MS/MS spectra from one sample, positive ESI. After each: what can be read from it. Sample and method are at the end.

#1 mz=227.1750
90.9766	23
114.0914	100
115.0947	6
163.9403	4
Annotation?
The ion is C12H23N2O2+. Retention 1.1 min.

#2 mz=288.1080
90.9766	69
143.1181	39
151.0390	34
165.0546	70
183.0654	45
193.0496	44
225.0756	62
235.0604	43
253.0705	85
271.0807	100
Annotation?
The ion is C12H18NO7+. Retention 0.9 min.

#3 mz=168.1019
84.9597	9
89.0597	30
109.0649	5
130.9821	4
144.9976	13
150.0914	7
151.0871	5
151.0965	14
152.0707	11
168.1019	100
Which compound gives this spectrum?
The ion is C9H14NO2+. Retention 0.4 min.

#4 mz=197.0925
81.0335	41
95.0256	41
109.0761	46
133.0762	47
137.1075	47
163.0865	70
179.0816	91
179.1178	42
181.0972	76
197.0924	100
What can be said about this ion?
Assigned ions: 179.0816 C9H11N2O2+, 133.0762 C8H9N2+, 109.0761 C6H9N2+. The ion is C9H13N2O3+. Retention 0.5 min.

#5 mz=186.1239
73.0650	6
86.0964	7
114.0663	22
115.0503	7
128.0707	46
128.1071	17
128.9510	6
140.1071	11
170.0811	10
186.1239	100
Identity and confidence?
Main product ions: 128.1071 C7H14NO+, 128.0707 C6H10NO2+, 115.0503 C4H7N2O2+, 114.0663 C4H8N3O+, 86.0964 C5H12N+, 73.0650 C4H9O+. Likely formula C8H15N3O2 ([M+H]+, ion C8H16N3O2+). Retention 0.3 min.

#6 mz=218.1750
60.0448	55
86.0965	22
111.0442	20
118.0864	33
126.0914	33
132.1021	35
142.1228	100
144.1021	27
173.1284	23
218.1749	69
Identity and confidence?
Fragments: 142.1228 C8H16NO+, 132.1021 C6H14NO2+, 118.0864 C5H12NO2+, 60.0448 C2H6NO+. The ion is C11H24NO3+. Retention 0.5 min.

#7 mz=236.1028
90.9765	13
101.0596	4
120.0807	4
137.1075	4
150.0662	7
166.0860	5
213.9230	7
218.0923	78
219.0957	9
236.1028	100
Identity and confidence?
Fragment formulas: 218.0923 C11H12N3O2+, 150.0662 C7H8N3O+. Tentative composition C11H14N3O3+. Retention 0.9 min.

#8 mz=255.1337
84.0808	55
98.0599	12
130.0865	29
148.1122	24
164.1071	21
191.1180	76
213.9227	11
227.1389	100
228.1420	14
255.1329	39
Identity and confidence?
Peaks explained: 227.1389 C11H19N2O3+, 191.1180 C11H15N2O+, 130.0865 C6H12NO2+, 84.0808 C5H10N+. The ion is C12H19N2O4+. Likely class: Carboxylic acids and derivatives. Retention 0.7 min.

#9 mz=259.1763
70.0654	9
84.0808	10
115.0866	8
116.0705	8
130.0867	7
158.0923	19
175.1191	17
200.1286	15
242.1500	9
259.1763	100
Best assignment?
Likely formula C11H22N4O3 ([M+H]+, ion C11H23N4O3+). Likely class: Carboxylic acids and derivatives. Retention 0.8 min.
Ranked candidates for C11H22N4O3 [M+H]+: 11% Arg-C5:0, CCCCC(=O)NC(CCCNC(=N)N)C(=O)O (in silico) | 7% CC(C)CC(=O)NC(CCCNC(=N)N)C(=O)O (in silico) | 82% something else

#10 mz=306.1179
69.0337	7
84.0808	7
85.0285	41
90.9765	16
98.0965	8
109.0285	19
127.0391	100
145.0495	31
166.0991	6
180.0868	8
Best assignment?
Fragments: 127.0391 C6H7O3+, 85.0285 C4H5O2+. Likely formula C12H16O8 ([M+NH4]+, ion C12H20NO8+). Likely class: Organooxygen compounds. Retention 0.7 min.
Ranked candidates for C12H16O8 [M+NH4]+: 7% 2-(2,4-dihydroxyphenoxy)-6-(hydroxymethyl)oxane-3,4,5-triol, OCC1OC(Oc2ccc(O)cc2O)C(O)C(O)C1O | 5% Glucosylisomaltol, CC(=O)c1occc1OC1OC(CO)C(O)C(O)C1O | 3% 2-(2,5-dihydroxyphenoxy)-6-(hydroxymethyl)oxane-3,4,5-triol, OCC1OC(Oc2cc(O)ccc2O)C(O)C(O)C1O | 3% O=c1cccc(COC2OC(CO)C(O)C(O)C2O)o1 | 82% something else

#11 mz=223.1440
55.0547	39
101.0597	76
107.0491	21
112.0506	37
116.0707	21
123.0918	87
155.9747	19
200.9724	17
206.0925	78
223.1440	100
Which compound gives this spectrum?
The ion is C12H19N2O2+. Retention 0.4 min.

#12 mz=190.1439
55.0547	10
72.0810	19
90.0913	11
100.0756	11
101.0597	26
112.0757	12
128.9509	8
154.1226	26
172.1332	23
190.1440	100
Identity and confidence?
Likely formula C9H19NO3 ([M+H]+, ion C9H20NO3+). Retention 0.4 min.
Ranked candidates for C9H19NO3 [M+H]+: 8% CC(O)C(C)NCCCCC(=O)O (in silico) | 7% 5-(4-hydroxybutylamino)pentanoic acid, O=C(O)CCCCNCCCCO | 85% something else

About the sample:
Sample origin: Homo sapiens
Instrument: Q Exactive
Study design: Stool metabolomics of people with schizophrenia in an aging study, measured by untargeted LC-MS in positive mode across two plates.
Clinical group: schizophrenia
Material: stool
Method: positive mode, Q Exactive
Project: Schizophrenia and aging study
Keywords: Metabolomics, Stool, LC/MS
